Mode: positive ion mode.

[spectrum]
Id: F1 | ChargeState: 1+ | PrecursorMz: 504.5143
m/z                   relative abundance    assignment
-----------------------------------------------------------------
504.514               100                   C34H66NO+ precursor
266.284               75                    C18H36N+
95.086                28                    C7H11+
81.070                25                    C6H9+
69.071                20                    C5H9+
67.055                19                    C5H7+
109.102               18                    C8H13+
83.086                18                    C6H11+
97.102                13                    C7H13+
55.055                13                    C4H7+
57.071                12                    C4H9+
256.264               12                    C16H34NO+
71.086                8                     C5H11+
123.117               8                     C9H15+
85.102                5                     C6H13+
111.117               5                     C8H15+
56.056                3
239.237               3
70.066                2
137.133               2
Result: Ion formula C34H66NO+; adduct and structure open. May be an in-source fragment. Confidence 0.98. Energy setting: 30.

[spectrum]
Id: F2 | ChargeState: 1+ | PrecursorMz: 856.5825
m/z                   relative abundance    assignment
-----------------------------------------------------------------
856.583               100                   C48H84NNaO8P+ precursor
146.982               60                    C2H5NaO4P+
86.097                43                    C5H12N+
797.509               34
673.518               31
184.074               9
71.074                7
91.055                7                     C7H7+
71.086                7                     C5H11+
81.071                6                     C6H9+
95.086                6                     C7H11+
79.055                6                     C6H7+
651.536               6
93.070                5                     C7H9+
513.238               5                     C27H39NaO6P+
105.070               4                     C8H9+
85.102                4                     C6H13+
97.102                4                     C7H13+
67.055                3                     C5H7+
117.070               3                     C9H9+
260.976               3
109.102               2
Result: C48H84NNaO8P+; most likely C48H84NO8P as [M+Na]+. No structure assigned. Class: Glycerophospholipids. Confidence 0.91. Energy setting: 30.

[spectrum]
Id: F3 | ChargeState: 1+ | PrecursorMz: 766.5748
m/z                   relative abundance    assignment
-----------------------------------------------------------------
184.073               100                   C5H15NO4P+
86.097                19                    C5H12N+
766.574               15                    C44H81NO7P+ precursor
125.000               9                     C2H6O4P+
60.081                4                     C3H10N+
Result: Level 3: PC O-36:5 | C44H80NO7P | [M+H]+. Energy setting: 30.

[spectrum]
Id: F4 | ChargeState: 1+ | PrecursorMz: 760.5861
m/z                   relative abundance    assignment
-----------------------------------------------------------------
184.073               100                   C5H15NO4P+
760.585               20                    C42H83NO8P+ precursor
86.097                17                    C5H12N+
125.000               9                     C2H6O4P+
60.081                3
Result: Fragments are those of a phosphatidylcholine. Mass fits PC 34:1, C42H82NO8P, as [M+H]+. Energy setting: 30.

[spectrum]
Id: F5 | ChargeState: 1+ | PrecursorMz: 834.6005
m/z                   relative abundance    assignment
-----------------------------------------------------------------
184.073               100                   C5H15NO4P+
86.097                20                    C5H12N+
125.000               11                    C2H6O4P+
834.601               11                    C48H85NO8P+ precursor
60.081                4                     C3H10N+
Result: [M+H]+ of PC 40:6, C48H84NO8P (rule-based lipid annotation). Energy setting: 30.

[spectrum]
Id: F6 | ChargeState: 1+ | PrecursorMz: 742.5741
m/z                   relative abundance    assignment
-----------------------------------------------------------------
184.073               100                   C5H15NO4P+
86.097                17                    C5H12N+
742.575               17                    C42H81NO7P+ precursor
125.000               9                     C2H6O4P+
601.519               4
60.081                4
Result: [M+H]+ of PC O-34:3, C42H80NO7P (rule-based lipid annotation). Energy setting: 30.

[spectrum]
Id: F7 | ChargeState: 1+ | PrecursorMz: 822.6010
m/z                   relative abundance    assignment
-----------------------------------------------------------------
184.073               100                   C5H15NO4P+
86.097                18                    C5H12N+
822.601               16                    C47H85NO8P+ precursor
125.000               9                     C2H6O4P+
60.081                4
Result: Ion formula C47H85NO8P+; adduct and structure open. Confidence 0.99. Energy setting: 30.

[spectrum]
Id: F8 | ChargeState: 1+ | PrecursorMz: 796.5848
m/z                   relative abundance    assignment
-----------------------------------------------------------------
184.073               100                   C5H15NO4P+
796.585               17                    C45H83NO8P+ precursor
86.097                16                    C5H12N+
125.000               9                     C2H6O4P+
Result: Ion formula C45H83NO8P+; adduct and structure open. Confidence 0.94. Energy setting: 30.

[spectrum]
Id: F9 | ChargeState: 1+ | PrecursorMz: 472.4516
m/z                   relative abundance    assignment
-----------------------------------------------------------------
472.451               100                   C32H58NO+ precursor
91.055                10                    C7H7+
234.221               9                     C16H28N+
256.263               8
105.070               2                     C8H9+
57.071                2                     C4H9+
88.076                2                     C4H10NO+
71.086                2                     C5H11+
119.086               2                     C9H11+
102.092               1                     C5H12NO+
118.110               1
156.175               1                     C10H22N+
83.086                1                     C6H11+
69.070                1                     C5H9+
74.061                1                     C3H8NO+
85.102                1                     C6H13+
116.107               1                     C6H14NO+
Result: Ion formula C32H58NO+; adduct and structure open. Confidence 0.95. Energy setting: 30.

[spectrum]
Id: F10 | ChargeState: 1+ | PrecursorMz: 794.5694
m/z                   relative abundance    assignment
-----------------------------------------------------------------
184.073               100                   C5H15NO4P+
653.550               71
86.097                18                    C5H12N+
125.000               10                    C2H6O4P+
57.071                8                     C4H9+
81.070                8                     C6H9+
91.055                8                     C7H7+
67.055                8                     C5H7+
95.086                8                     C7H11+
71.086                7                     C5H11+
93.070                5                     C7H9+
79.055                5                     C6H7+
131.086               5                     C10H11+
105.070               4                     C8H9+
85.102                4
60.081                4
109.102               3
69.071                3
83.086                3
119.086               3
145.101               3
Result: Ion formula C45H81NO8P+; adduct and structure open. Class: Glycerophospholipids. Confidence 0.95. Energy setting: 30.

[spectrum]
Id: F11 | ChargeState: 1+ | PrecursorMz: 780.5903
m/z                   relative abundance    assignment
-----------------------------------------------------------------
184.073               100                   C5H15NO4P+
86.097                17                    C5H12N+
780.590               16                    C45H83NO7P+ precursor
125.000               9                     C2H6O4P+
60.081                4                     C3H10N+
Result: Ion formula C45H83NO7P+; adduct and structure open. Class: Glycerophospholipids. Confidence 0.99. Energy setting: 30.

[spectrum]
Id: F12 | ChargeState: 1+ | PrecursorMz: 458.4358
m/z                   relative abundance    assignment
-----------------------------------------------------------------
458.435               100                   C31H56NO+ precursor
91.055                11                    C7H7+
256.263               8
220.206               8                     C15H26N+
50.937                4
57.071                3                     C4H9+
105.070               3                     C8H9+
88.076                2                     C4H10NO+
71.086                2                     C5H11+
69.071                1                     C5H9+
102.092               1                     C5H12NO+
142.159               1                     C9H20N+
119.086               1                     C9H11+
85.102                1                     C6H13+
50.938                1
55.055                1                     C4H7+
Result: C31H56NO+; most likely C31H55NO as [M+H]+. No structure assigned. Confidence 0.98. Energy setting: 30.
Structure candidates for C31H55NO [M+H]+, most likely first: CCCCCCCCCCCCCCCC(=O)NCCCCCCCCCc1ccccc1 (in silico): 14% | other: 86%

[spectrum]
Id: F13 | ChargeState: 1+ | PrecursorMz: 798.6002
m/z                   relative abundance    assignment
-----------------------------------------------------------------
184.073               100                   C5H15NO4P+
86.097                18                    C5H12N+
798.603               15                    C45H85NO8P+ precursor
125.000               9                     C2H6O4P+
60.081                3
Result: Ion formula C45H85NO8P+; adduct and structure open. Class: Glycerophospholipids. Confidence 1.00. Energy setting: 30.

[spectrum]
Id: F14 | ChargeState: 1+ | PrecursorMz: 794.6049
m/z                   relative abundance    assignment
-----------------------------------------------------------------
184.073               100                   C5H15NO4P+
86.097                18                    C5H12N+
794.605               16                    C46H85NO7P+ precursor
125.000               10                    C2H6O4P+
60.081                4
Result: Lipid: PC O-38:5 (C46H84NO7P, [M+H]+). Energy setting: 30.

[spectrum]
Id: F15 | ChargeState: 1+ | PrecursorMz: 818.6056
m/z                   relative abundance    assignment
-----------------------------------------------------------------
184.073               100                   C5H15NO4P+
818.606               16                    C48H85NO7P+ precursor
86.097                16                    C5H12N+
125.000               9                     C2H6O4P+
60.081                3
Result: ether phosphatidylcholine; PC O-40:7; C48H84NO7P; [M+H]+. Energy setting: 30.

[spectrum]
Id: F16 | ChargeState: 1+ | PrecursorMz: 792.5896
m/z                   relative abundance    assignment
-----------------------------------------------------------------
184.073               100                   C5H15NO4P+
651.534               97                    C36H76O7P+ (loss of C10H7N)
86.097                19                    C5H12N+
91.055                13                    C7H7+
57.071                13                    C4H9+
792.592               13                    C46H83NO7P+ precursor
67.055                12                    C5H7+
95.086                12                    C7H11+
71.086                11                    C5H11+
81.070                11                    C6H9+
79.055                10                    C6H7+
125.000               9                     C2H6O4P+
85.102                8                     C6H13+
105.070               7                     C8H9+
93.070                7                     C7H9+
396.420               6
109.101               6                     C8H13+
131.086               5                     C10H11+
97.102                5                     C7H13+
119.086               5                     C9H11+
117.070               5                     C9H9+
69.071                5                     C5H9+
Result: Lipid: PC O-38:6 (C46H82NO7P, [M+H]+). Energy setting: 30.

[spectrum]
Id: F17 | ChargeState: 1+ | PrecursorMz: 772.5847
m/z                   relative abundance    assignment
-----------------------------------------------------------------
184.073               100                   C5H15NO4P+
86.097                16                    C5H12N+
772.585               15                    C43H83NO8P+ precursor
125.000               8                     C2H6O4P+
60.081                3
Result: Ion formula C43H83NO8P+; adduct and structure open. Class: Glycerophospholipids. Confidence 0.99. Energy setting: 30.

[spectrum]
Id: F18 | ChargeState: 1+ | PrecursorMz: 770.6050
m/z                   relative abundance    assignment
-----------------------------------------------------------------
184.073               100                   C5H15NO4P+
629.541               94                    C40H71NO4+•
770.609               16                    C44H85NO7P+ precursor
86.097                15                    C5H12N+
57.071                13                    C4H9+
342.308               12
95.086                12                    C7H11+
628.538               11
71.086                10                    C5H11+
81.070                10                    C6H9+
91.055                9                     C7H7+
341.305               9
67.055                8                     C5H7+
627.535               8
125.000               8                     C2H6O4P+
343.311               7
85.102                6                     C6H13+
119.086               6                     C9H11+
79.055                5                     C6H7+
105.070               5                     C8H9+
93.070                5                     C7H9+
83.086                4                     C6H11+
Result: [M+H]+ of PC O-36:3, C44H84NO7P (rule-based lipid annotation). Energy setting: 30.

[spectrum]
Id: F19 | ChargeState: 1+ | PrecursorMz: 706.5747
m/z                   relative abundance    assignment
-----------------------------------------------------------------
184.073               100                   C5H15NO4P+
706.575               17                    C39H81NO7P+ precursor
86.097                15                    C5H12N+
125.000               7                     C2H6O4P+
60.081                3
Result: [M+H]+ of PC O-31:0, C39H80NO7P (rule-based lipid annotation). Energy setting: 30.

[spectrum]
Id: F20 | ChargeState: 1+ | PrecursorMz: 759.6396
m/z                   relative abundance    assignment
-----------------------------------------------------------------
184.073               100                   C5H15NO4P+
86.097                14                    C5H12N+
125.000               8                     C2H6O4P+
759.638               6                     C43H88N2O6P+ precursor
60.081                3
Result: Lipid: SM 38:1;O2 (C43H87N2O6P, [M+H]+). Energy setting: 30.

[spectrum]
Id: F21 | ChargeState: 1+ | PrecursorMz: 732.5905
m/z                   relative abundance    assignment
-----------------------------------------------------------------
184.073               100                   C5H15NO4P+
86.097                15                    C5H12N+
732.593               14                    C41H83NO7P+ precursor
125.000               8                     C2H6O4P+
Result: Lipid: PC O-33:1 (C41H82NO7P, [M+H]+). Energy setting: 30.

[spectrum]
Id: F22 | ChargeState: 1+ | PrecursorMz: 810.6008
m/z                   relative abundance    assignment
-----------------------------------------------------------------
184.073               100                   C5H15NO4P+
86.097                18                    C5H12N+
810.601               17                    C46H85NO8P+ precursor
125.000               10                    C2H6O4P+
60.081                4                     C3H10N+
Result: [M+H]+ of PC 38:4, C46H84NO8P (rule-based lipid annotation). Energy setting: 30.

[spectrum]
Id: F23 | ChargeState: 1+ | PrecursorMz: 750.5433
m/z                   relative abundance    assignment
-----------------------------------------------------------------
361.274               100                   C23H37O3+
390.277               55                    C20H41NO4P+
81.071                22                    C6H9+
67.055                22
91.055                21                    C7H7+
93.070                18                    C7H9+
95.086                18                    C7H11+
79.055                17                    C6H7+
119.086               15                    C9H11+
105.070               14                    C8H9+
609.525               13
69.071                12
133.101               11                    C10H13+
107.086               10                    C8H11+
292.300               10                    C20H38N+
129.055               7                     C6H9O3+
203.180               7                     C15H23+
109.102               7                     C8H13+
121.102               7                     C9H13+
55.055                7
131.086               7                     C10H11+
750.546               6                     C43H77NO7P+ precursor
Result: [M+H]+ of C43H76NO7P. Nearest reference: PE O-38:6; the fit is partial. Sum composition; the individual chains are not resolved. Energy setting: 30.

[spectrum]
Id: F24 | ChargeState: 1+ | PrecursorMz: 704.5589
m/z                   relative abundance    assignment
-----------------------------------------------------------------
184.073               100                   C5H15NO4P+
704.559               18                    C39H79NO7P+ precursor
86.097                16                    C5H12N+
125.000               8                     C2H6O4P+
60.081                3
Result: [M+H]+ of PC O-31:1, C39H78NO7P (rule-based lipid annotation). Energy setting: 30.

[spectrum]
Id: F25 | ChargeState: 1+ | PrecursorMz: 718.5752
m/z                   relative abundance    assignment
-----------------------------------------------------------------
184.073               100                   C5H15NO4P+
86.097                15                    C5H12N+
125.000               9                     C2H6O4P+
718.574               8                     C40H81NO7P+ precursor
60.081                4
Result: Lipid: PC O-32:1 (C40H80NO7P, [M+H]+). Energy setting: 30.
